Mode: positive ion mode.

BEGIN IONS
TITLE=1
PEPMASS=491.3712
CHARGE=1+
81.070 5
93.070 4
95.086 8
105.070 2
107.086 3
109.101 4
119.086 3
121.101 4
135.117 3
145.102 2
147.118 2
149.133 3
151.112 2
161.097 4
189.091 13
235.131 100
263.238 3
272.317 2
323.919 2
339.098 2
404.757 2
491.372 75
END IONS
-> Likely formula C28H52O5 ([M+Na]+, ion C28H52NaO5+). It comes off at 494 s.
Annotated peaks: 491.372 = precursor | 235.131 = C12H20NaO3+ | 189.091 = C12H13O2+ | 95.086 = C7H11+ | 81.070 = C6H9+

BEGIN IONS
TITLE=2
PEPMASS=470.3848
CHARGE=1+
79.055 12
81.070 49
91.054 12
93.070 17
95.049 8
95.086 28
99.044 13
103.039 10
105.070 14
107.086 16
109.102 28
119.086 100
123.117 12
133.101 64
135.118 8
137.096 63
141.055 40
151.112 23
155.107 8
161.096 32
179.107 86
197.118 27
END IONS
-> Ion formula probably C27H52NO5+. It comes off at 488 s.
Annotated peaks: 197.118 = C11H17O3+ | 179.107 = C11H15O2+ | 161.096 = C11H13O+ | 155.107 = C9H15O2+ | 151.112 = C10H15O+ | 141.055 = C7H9O3+ | 137.096 = C9H13O+ | 135.118 = C10H15+ | 133.101 = C10H13+ | 123.117 = C9H15+ | 119.086 = C9H11+ | 109.102 = C8H13+ | 107.086 = C8H11+ | 105.070 = C8H9+ | 103.039 = C4H7O3+ | 99.044 = C5H7O2+ | 95.086 = C7H11+ | 95.049 = C6H7O+ | 93.070 = C7H9+ | 91.054 = C7H7+ | 81.070 = C6H9+ | 79.055 = C6H7+

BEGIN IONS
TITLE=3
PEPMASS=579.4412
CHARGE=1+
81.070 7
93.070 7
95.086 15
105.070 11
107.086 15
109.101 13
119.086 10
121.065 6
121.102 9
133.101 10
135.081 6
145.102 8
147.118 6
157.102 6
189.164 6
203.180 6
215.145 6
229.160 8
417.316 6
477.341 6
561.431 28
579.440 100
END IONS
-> Composition C38H59O4+; not identified further. It comes off at 493 s.
Annotated peaks: 579.440 = precursor | 561.431 = C38H57O3+ (H2O lost) | 417.316 = C30H41O+ (C8H18O3 lost) | 229.160 = C16H21O+ | 215.145 = C15H19O+ | 203.180 = C15H23+ | 189.164 = C14H21+ | 157.102 = C12H13+ | 147.118 = C11H15+ | 145.102 = C11H13+ | 133.101 = C10H13+ | 121.065 = C8H9O+ | 119.086 = C9H11+ | 109.101 = C8H13+ | 107.086 = C8H11+ | 105.070 = C8H9+ | 95.086 = C7H11+ | 93.070 = C7H9+ | 81.070 = C6H9+

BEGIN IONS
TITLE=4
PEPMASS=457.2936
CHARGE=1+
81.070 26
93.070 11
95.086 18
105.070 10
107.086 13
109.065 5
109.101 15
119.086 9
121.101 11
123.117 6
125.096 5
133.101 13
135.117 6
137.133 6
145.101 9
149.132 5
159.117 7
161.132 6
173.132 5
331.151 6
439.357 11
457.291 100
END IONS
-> C26H42NaO5+ fits the precursor and fragments; [M+Na]+ of C26H42O5. Structure not assigned. It comes off at 471 s.
Annotated peaks: 457.291 = precursor | 331.151 = C17H24NaO5+ (C9H18 lost) | 161.132 = C12H17+ | 159.117 = C12H15+ | 149.132 = C11H17+ | 145.101 = C11H13+ | 137.133 = C10H17+ | 135.117 = C10H15+ | 133.101 = C10H13+ | 123.117 = C9H15+ | 119.086 = C9H11+ | 109.101 = C8H13+ | 109.065 = C7H9O+ | 107.086 = C8H11+ | 105.070 = C8H9+ | 95.086 = C7H11+ | 93.070 = C7H9+ | 81.070 = C6H9+

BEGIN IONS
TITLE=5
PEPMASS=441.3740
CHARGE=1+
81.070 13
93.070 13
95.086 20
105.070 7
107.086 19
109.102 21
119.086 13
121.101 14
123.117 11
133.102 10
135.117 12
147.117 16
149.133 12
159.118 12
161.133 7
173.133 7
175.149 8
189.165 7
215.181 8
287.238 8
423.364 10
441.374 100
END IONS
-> Composition C30H49O2+; not identified further. It comes off at 484 s.
Annotated peaks: 441.374 = precursor | 423.364 = C30H47O+ (H2O lost) | 287.238 = C20H31O+ (C10H18O lost) | 215.181 = C16H23+ | 189.165 = C14H21+ | 175.149 = C13H19+ | 173.133 = C13H17+ | 161.133 = C12H17+ | 159.118 = C12H15+ | 149.133 = C11H17+ | 147.117 = C11H15+ | 135.117 = C10H15+ | 133.102 = C10H13+ | 123.117 = C9H15+ | 119.086 = C9H11+ | 109.102 = C8H13+ | 107.086 = C8H11+ | 105.070 = C8H9+ | 95.086 = C7H11+ | 93.070 = C7H9+ | 81.070 = C6H9+

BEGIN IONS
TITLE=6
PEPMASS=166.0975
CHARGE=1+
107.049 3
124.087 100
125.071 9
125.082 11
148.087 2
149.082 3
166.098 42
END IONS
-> Likely formula C8H11N3O ([M+H]+, ion C8H12N3O+). It comes off at 582 s.
Chance of each structure for C8H11N3O [M+H]+: N-(2,5-dimethylpyrimidin-4-yl)acetamide, CC(=O)Nc1nc(C)ncc1C (in silico): 0.09 | CC(=O)Nc1cnc(C)nc1C (in silico): 0.04 | CC(=O)Nc1nc(C)cnc1C (in silico): 0.04 | not listed: 0.83
Annotated peaks: 166.098 = precursor | 125.071 = C6H9N2O+ (C2H3N lost) | 124.087 = C6H10N3+ (C2H2O lost)

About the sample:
Organism listed for the study: Homo sapiens
Mass spectrometer: Q Exactive
Sample: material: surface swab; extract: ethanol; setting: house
Dataset: Homechem LCMS data
Repository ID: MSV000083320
